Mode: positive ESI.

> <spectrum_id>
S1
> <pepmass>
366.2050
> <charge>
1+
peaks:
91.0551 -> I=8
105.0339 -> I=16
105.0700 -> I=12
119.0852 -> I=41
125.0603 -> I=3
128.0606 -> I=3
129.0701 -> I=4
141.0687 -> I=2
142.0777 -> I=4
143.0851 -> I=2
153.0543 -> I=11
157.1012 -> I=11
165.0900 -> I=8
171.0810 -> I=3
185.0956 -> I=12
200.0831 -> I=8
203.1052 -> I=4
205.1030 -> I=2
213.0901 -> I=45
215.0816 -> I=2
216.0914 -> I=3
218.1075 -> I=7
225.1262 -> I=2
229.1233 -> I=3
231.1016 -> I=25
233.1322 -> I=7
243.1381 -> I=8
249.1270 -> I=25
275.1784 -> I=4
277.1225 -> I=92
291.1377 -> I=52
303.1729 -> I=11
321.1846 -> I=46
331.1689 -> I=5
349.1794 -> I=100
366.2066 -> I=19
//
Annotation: Formula only (level 4): ion C23H28NO3+; adduct uncertain. Retention 0.9 min.
Annotated peaks: 91.0551: C7H7+ | 105.0339: C7H5O+ | 105.0700: C8H9+ | 119.0852: C9H11+ | 129.0701: C10H9+ | 153.0543: C8H9O3+ | 157.1012: C12H13+ | 185.0956: C13H13O+ loss of C10H15NO2 | 213.0901: C14H13O2+ loss of C9H15NO | 231.1016: C14H15O3+ loss of C9H13N | 233.1322: C18H17+ loss of C5H11NO3 | 243.1381: C16H19O2+ loss of C7H9NO | 249.1270: C18H17O+ loss of C5H11NO2 | 275.1784: C21H23+ loss of C2H5NO3 | 277.1225: C19H17O2+ loss of C4H11NO | 291.1377: C20H19O2+ loss of C3H9NO | 303.1729: C22H23O+ loss of CH5NO2 | 321.1846: C22H25O2+ loss of CH3NO | 331.1689: C23H23O2+ loss of H2O + NH3 | 349.1794: C23H25O3+ loss of NH3 | 366.2066: C23H28NO3+ (precursor)

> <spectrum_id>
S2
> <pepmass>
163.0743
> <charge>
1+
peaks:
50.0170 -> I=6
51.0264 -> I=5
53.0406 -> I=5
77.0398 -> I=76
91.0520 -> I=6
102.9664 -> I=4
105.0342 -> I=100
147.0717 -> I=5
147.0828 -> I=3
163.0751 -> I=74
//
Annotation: Composition C10H11O2+; not identified further. Estimated probability 1.00. Retention 1.0 min.
Annotated peaks: 77.0398: C6H5+ loss of C4H6O2 | 105.0342: C7H5O+ loss of C3H6O | 163.0751: C10H11O2+ (precursor)
Ranked candidates: Allyl benzoate, C=CCOC(=O)c1ccccc1 as [M+H]+, p=32% | Benzoylacetone, CC(=O)CC(=O)c1ccccc1 as [M+H]+, p=7% | cyclopropyl benzoate, O=C(OC1CC1)c1ccccc1 as [M+H]+, p=4% | 3-hydroxypropyl benzoate, O=C(OCCCO)c1ccccc1 as [M+H-H2O]+, p=3% | 2-hydroxypropyl benzoate, CC(O)COC(=O)c1ccccc1 as [M+H-H2O]+, p=3% | other, p=51%

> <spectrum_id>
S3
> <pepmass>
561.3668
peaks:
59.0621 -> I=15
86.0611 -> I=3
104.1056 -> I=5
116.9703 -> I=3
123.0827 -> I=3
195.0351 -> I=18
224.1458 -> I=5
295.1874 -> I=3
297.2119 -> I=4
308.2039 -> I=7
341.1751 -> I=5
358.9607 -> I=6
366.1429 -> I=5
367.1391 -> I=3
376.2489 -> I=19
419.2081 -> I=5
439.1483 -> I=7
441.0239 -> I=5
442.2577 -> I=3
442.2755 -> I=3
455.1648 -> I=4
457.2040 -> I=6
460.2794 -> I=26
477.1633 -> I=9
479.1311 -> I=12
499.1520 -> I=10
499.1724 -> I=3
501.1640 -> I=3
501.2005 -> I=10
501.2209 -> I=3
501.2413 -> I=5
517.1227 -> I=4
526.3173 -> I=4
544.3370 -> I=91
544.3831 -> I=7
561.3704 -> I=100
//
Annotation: Not annotated. Retention 1.0 min.

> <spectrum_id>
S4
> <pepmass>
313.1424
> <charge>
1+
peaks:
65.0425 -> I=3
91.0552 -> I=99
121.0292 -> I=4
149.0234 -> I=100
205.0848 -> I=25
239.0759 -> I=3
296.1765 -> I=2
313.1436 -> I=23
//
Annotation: Benzyl butyl phthalate, CCCCOC(=O)c1ccccc1C(=O)OCc1ccccc1 or a close isomer (C19H20O4, [M+H]+). Class: Benzene and substituted derivatives. Estimated probability 0.96. Retention 1.0 min.
Annotated peaks: 91.0552: C7H7+ | 121.0292: C7H5O2+ loss of C12H16O2 | 149.0234: C8H5O3+ loss of C11H16O | 313.1436: C19H21O4+ (precursor)
Ranked candidates for C19H20O4 [M+H]+: Benzyl butyl phthalate, CCCCOC(=O)c1ccccc1C(=O)OCc1ccccc1, p=45% | other, p=55%

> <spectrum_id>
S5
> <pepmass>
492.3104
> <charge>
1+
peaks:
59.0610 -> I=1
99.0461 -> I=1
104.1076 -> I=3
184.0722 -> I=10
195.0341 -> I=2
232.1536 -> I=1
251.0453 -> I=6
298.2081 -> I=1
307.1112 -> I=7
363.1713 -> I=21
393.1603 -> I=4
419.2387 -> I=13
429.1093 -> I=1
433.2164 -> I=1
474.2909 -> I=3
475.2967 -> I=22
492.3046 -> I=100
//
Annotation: [M+H]+ of LPC 16:2, C24H46NO7P (rule-based lipid annotation). Retention 1.1 min.
Annotated peaks: 104.1076: C5H14NO+ | 184.0722: C9H12O4+• | 492.3046: C24H47NO7P+ (precursor)

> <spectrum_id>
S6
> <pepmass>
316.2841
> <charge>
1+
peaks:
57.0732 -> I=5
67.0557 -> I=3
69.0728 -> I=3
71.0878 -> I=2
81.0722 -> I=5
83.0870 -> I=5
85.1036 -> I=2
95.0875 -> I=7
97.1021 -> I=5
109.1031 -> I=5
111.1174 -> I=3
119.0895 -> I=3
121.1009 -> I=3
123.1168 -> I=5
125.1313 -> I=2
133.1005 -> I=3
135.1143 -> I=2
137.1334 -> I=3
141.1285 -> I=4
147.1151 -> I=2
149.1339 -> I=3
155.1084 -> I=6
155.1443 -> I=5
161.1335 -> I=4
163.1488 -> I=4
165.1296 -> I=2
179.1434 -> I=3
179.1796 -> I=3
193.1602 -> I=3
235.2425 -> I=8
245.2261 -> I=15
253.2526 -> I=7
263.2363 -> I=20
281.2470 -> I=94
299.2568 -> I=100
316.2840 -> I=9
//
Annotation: Ion C18H38NO3+, likely [M+NH4]+ of C18H34O3; structure open. Class: Fatty Acyls. Estimated probability 0.98. Retention 1.1 min.
Annotated peaks: 97.1021: C7H13+ | 123.1168: C9H15+ loss of C9H23NO3 | 141.1285: C9H17O+ loss of C9H21NO2 | 155.1443: C10H19O+ loss of C8H19NO2 | 235.2425: C17H31+ loss of CH7NO3 | 245.2261: C18H29+ loss of H9NO3 | 253.2526: C17H33O+ loss of CH5NO2 | 263.2363: C18H31O+ loss of 2 H2O + NH3 | 281.2470: C18H33O2+ loss of H2O + NH3 | 299.2568: C18H35O3+ loss of NH3 | 316.2840: C18H38NO3+ (precursor)
Ranked candidates for C18H34O3 [M+NH4]+: 10-Oxooctadecanoic acid, CCCCCCCCC(=O)CCCCCCCCC(=O)O, p=19% | FA 18:1+1O, CCCCCCCCC1OC1CCCCCCCC(=O)O, p=13% | 9-Oxooctadecanoic acid, CCCCCCCCCC(=O)CCCCCCCC(=O)O, p=10% | 8-oxo-octadecanoic acid, CCCCCCCCCCC(=O)CCCCCCC(=O)O, p=3% | 12-Oxooctadecanoic acid, CCCCCCC(=O)CCCCCCCCCCC(=O)O, p=3% | other, p=52%

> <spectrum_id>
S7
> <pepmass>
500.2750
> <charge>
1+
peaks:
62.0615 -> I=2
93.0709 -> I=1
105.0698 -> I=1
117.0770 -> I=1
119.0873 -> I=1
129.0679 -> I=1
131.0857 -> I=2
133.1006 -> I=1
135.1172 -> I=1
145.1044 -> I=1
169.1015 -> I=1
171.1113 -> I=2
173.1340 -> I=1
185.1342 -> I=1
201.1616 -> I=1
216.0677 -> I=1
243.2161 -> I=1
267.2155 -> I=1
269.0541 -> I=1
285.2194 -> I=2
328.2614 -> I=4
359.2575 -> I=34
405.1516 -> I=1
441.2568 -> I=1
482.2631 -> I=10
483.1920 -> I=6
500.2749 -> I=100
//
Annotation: [M+H]+ of LPE 20:5, C25H42NO7P (rule-based lipid annotation). Retention 1.1 min.
Annotated peaks: 131.0857: C10H11+ | 133.1006: C10H13+ | 359.2575: C23H35O3+ loss of C2H8NO4P | 500.2749: C25H43NO7P+ (precursor)

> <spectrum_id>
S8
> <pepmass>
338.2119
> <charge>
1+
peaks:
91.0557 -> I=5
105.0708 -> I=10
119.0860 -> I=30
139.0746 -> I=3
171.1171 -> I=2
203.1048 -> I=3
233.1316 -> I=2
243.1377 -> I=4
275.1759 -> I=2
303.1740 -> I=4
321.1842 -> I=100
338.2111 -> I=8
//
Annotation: Composition C22H28NO2+; not identified further. Estimated probability 1.00. Retention 1.1 min.
Annotated peaks: 105.0708: C8H9+ | 119.0860: C9H11+ | 243.1377: C16H19O2+ loss of C6H9N | 321.1842: C22H25O2+ loss of NH3 | 338.2111: C22H28NO2+ (precursor)

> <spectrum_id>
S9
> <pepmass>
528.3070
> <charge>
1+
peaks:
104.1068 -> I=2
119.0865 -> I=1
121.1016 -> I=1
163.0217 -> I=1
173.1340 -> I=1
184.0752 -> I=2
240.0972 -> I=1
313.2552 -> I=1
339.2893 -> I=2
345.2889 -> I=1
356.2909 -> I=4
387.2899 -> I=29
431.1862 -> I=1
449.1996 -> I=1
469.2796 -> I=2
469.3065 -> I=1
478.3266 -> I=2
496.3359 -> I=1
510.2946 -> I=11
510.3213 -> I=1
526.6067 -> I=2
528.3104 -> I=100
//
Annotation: Composition C27H47NO7P+; not identified further. Class: Glycerophospholipids. Estimated probability 1.00. Retention 1.6 min.
Annotated peaks: 104.1068: C5H14NO+ | 184.0752: C12H10NO+ | 339.2893: C21H39O3+ loss of C6H8NO4P | 387.2899: C25H39O3+ loss of C2H8NO4P | 528.3104: C27H47NO7P+ (precursor)

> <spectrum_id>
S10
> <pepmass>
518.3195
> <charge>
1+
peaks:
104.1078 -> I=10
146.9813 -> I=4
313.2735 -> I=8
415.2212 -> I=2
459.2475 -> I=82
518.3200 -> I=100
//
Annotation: [M+Na]+ of LPC 16:0, C24H50NO7P; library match, given at the level the spectrum supports. Compound class: lysophosphatidylcholine. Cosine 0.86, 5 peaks. Retention 1.6 min.
Annotated peaks: 104.1078: C5H14NO+ | 146.9813: C2H5NaO4P+ | 313.2735: C19H37O3+ | 459.2475: C21H41NaO7P+ loss of C3H9N | 518.3200: C24H50NNaO7P+ (precursor)

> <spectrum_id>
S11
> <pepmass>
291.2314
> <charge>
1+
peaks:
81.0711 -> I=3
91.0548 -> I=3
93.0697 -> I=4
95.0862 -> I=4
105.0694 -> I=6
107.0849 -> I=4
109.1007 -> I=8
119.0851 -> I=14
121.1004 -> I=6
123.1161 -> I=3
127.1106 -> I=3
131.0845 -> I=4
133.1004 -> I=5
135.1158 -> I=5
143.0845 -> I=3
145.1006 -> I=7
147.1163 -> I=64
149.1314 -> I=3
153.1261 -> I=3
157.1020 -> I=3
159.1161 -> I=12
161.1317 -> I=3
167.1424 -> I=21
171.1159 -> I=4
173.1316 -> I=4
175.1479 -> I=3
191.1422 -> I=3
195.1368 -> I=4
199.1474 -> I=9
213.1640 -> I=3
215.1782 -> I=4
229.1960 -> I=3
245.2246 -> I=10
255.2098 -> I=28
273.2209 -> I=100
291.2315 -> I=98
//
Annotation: Composition C19H31O2+; not identified further. Estimated probability 1.00. Retention 1.7 min.
Annotated peaks: 105.0694: C8H9+ loss of C11H22O2 | 107.0849: C8H11+ loss of C11H20O2 | 109.1007: C8H13+ loss of C11H18O2 | 119.0851: C9H11+ loss of C10H20O2 | 121.1004: C9H13+ loss of C10H18O2 | 133.1004: C10H13+ loss of C9H18O2 | 145.1006: C11H13+ loss of C8H18O2 | 147.1163: C11H15+ loss of C8H16O2 | 167.1424: C11H19O+ loss of C8H12O | 255.2098: C19H27+ loss of 2 H2O | 273.2209: C19H29O+ loss of H2O | 291.2315: C19H31O2+ (precursor)

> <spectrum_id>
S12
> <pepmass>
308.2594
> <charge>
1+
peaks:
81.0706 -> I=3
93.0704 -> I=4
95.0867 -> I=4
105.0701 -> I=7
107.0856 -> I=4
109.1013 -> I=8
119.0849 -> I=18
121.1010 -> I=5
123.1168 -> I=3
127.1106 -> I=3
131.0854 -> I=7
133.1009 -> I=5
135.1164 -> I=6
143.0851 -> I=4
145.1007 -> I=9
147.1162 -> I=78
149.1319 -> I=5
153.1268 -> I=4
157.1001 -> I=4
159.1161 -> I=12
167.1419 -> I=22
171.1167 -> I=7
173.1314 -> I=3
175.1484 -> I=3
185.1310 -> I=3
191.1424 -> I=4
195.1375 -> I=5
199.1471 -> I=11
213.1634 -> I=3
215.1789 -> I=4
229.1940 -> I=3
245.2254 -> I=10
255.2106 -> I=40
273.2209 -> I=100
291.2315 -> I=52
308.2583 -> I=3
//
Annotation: Composition C19H34NO2+; not identified further. Estimated probability 1.00. Retention 1.7 min.
Annotated peaks: 105.0701: C8H9+ | 109.1013: C8H13+ loss of C11H21NO2 | 119.0849: C9H11+ loss of C10H23NO2 | 121.1010: C9H13+ loss of C10H21NO2 | 131.0854: C10H11+ loss of C9H23NO2 | 133.1009: C10H13+ loss of C9H21NO2 | 135.1164: C10H15+ loss of C9H19NO2 | 145.1007: C11H13+ loss of C8H21NO2 | 147.1162: C11H15+ loss of C8H19NO2 | 149.1319: C11H17+ loss of C8H17NO2 | 159.1161: C12H15+ loss of C7H19NO2 | 195.1375: C12H19O2+ loss of C7H15N | 215.1789: C16H23+ loss of C3H11NO2 | 245.2254: C18H29+ loss of CH5NO2 | 255.2106: C19H27+ loss of 2 H2O + NH3 | 273.2209: C19H29O+ loss of H2O + NH3 | 291.2315: C19H31O2+ loss of NH3 | 308.2583: C19H34NO2+ (precursor)

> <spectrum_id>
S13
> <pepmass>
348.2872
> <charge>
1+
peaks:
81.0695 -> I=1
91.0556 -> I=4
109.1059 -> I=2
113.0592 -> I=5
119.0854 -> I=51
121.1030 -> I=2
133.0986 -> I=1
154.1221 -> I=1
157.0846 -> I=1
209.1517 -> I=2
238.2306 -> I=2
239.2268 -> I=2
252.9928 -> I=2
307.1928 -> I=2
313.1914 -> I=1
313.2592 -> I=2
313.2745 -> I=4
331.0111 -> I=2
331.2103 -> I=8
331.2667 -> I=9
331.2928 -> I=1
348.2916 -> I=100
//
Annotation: Composition C22H38NO2+; not identified further. Estimated probability 1.00. Retention 2.1 min.
Annotated peaks: 91.0556: C7H7+ | 113.0592: C6H9O2+ | 119.0854: C9H11+ | 348.2916: C22H38NO2+ (precursor)

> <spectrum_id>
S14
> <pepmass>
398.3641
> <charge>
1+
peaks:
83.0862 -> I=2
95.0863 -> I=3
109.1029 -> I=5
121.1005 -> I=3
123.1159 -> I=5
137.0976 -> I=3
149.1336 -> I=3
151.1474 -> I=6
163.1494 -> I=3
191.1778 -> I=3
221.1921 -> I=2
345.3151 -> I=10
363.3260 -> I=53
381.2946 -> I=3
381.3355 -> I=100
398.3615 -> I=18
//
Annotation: Ion C24H48NO3+, likely [M+NH4]+ of C24H44O3; structure open. Estimated probability 0.97. Retention 2.2 min.
Annotated peaks: 151.1474: C11H19+ | 345.3151: C24H41O+ loss of 2 H2O + NH3 | 363.3260: C24H43O2+ loss of H2O + NH3 | 381.3355: C24H45O3+ loss of NH3 | 398.3615: C24H48NO3+ (precursor)
Ranked candidates for C24H44O3 [M+NH4]+: O=C1CCCCCCCCCCCCCCCCCCC(=O)OCCCC1 (in silico), p=7% | other, p=93%

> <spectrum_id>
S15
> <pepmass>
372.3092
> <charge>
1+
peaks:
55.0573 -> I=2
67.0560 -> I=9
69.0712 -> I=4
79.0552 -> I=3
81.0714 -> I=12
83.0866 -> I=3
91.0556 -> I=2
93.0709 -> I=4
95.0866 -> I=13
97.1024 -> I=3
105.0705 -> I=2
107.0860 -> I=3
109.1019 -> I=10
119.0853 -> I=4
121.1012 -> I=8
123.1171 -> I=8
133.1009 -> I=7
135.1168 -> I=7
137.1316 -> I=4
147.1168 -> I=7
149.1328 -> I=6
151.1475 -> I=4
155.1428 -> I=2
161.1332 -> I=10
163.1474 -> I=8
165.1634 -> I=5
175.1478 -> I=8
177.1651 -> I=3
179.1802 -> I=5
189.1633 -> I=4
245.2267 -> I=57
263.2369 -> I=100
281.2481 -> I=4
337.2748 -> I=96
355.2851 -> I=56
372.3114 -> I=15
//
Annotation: Tentative: MG 18:2 (C21H38O4, [M+NH4]+). Belongs to monoacylglycerol. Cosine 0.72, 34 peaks. Retention 2.2 min.
Annotated peaks: 79.0552: C6H7+ | 83.0866: C6H11+ | 93.0709: C7H9+ | 95.0866: C7H11+ | 97.1024: C7H13+ | 105.0705: C8H9+ | 107.0860: C8H11+ | 109.1019: C8H13+ | 119.0853: C9H11+ | 121.1012: C9H13+ | 123.1171: C9H15+ | 133.1009: C10H13+ | 135.1168: C10H15+ | 147.1168: C11H15+ | 149.1328: C11H17+ | 151.1475: C11H19+ | 155.1428: C10H19O+ | 161.1332: C12H17+ | 165.1634: C12H21+ | 175.1478: C13H19+ loss of C8H23NO4 | 177.1651: C13H21+ loss of C8H21NO4 | 179.1802: C13H23+ loss of C8H19NO4 | 189.1633: C14H21+ loss of C7H21NO4 | 245.2267: C18H29+ loss of C3H13NO4 | 263.2369: C18H31O+ loss of C3H11NO3 | 337.2748: C21H37O3+ loss of H2O + NH3 | 372.3114: C21H42NO4+ (precursor)

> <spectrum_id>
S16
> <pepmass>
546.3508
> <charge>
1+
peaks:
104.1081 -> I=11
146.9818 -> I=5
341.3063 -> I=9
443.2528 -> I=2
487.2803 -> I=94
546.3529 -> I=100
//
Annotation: [M+Na]+ of LPC 18:0, C26H54NO7P; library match, given at the level the spectrum supports. (lysophosphatidylcholine). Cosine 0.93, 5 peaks. Retention 2.4 min.
Annotated peaks: 104.1081: C5H14NO+ | 146.9818: C2H5NaO4P+ | 341.3063: C21H41O3+ | 443.2528: C21H41NaO6P+ loss of C5H13NO | 487.2803: C23H45NaO7P+ loss of C3H9N | 546.3529: C26H54NNaO7P+ (precursor)

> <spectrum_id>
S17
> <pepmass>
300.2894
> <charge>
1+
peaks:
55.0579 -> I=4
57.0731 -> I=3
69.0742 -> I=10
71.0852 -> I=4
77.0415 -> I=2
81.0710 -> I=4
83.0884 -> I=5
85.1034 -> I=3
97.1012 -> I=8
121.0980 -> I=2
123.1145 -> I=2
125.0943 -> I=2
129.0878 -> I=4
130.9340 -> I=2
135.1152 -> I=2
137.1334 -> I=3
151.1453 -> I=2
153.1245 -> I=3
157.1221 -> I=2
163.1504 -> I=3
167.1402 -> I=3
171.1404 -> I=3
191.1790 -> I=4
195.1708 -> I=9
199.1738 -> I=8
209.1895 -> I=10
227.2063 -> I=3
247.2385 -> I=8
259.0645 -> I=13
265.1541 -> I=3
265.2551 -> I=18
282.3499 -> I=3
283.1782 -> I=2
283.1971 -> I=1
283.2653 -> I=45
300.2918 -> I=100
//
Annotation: Composition C18H38NO2+; not identified further. Estimated probability 1.00. Retention 2.5 min.
Annotated peaks: 71.0852: C5H11+ | 81.0710: C6H9+ | 97.1012: C7H13+ | 137.1334: C10H17+ loss of C8H21NO2 | 157.1221: C9H17O2+ loss of C9H21N | 265.2551: C18H33O+ loss of H2O + NH3 | 283.2653: C18H35O2+ loss of NH3 | 300.2918: C18H38NO2+ (precursor)
Ranked candidates for C18H34O2 [M+NH4]+: 5-tetradecyloxolan-2-one, CCCCCCCCCCCCCCC1CCC(=O)O1, p=47% | other, p=53%

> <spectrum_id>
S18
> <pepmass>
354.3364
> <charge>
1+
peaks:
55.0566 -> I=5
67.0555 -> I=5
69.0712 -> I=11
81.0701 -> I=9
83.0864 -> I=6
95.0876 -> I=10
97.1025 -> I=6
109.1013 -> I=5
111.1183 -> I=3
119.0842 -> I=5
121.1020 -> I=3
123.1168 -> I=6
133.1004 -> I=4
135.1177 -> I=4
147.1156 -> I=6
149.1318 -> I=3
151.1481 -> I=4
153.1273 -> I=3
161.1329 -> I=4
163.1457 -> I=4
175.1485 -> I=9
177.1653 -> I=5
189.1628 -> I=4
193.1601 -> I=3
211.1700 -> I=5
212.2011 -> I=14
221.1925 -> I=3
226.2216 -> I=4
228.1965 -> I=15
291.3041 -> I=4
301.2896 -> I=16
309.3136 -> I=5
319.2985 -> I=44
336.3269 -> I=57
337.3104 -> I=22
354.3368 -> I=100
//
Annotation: Composition C22H44NO2+; not identified further. Estimated probability 1.00. Retention 2.7 min.
Annotated peaks: 67.0555: C5H7+ | 69.0712: C5H9+ | 81.0701: C6H9+ | 83.0864: C6H11+ | 97.1025: C7H13+ | 109.1013: C8H13+ | 121.1020: C9H13+ | 123.1168: C9H15+ | 133.1004: C10H13+ | 135.1177: C10H15+ | 149.1318: C11H17+ | 151.1481: C11H19+ | 153.1273: C10H17O+ | 161.1329: C12H17+ loss of C10H27NO2 | 175.1485: C13H19+ loss of C9H25NO2 | 177.1653: C13H21+ loss of C9H23NO2 | 193.1601: C13H21O+ loss of C9H23NO | 211.1700: C13H23O2+ loss of C9H21N | 212.2011: C13H26NO+ loss of C9H18O | 228.1965: C13H26NO2+ loss of C9H18 | 291.3041: C21H39+ loss of CH5NO2 | 301.2896: C22H37+ loss of 2 H2O + NH3 | 319.2985: C22H39O+ loss of H2O + NH3 | 336.3269: C22H42NO+ loss of H2O | 337.3104: C22H41O2+ loss of NH3 | 354.3368: C22H44NO2+ (precursor)

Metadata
Sample origin: Mus musculus
Sample metadata: genotype: db/db diabetic; material: Plasma; method: positive ion mode; health: diabetic
Title: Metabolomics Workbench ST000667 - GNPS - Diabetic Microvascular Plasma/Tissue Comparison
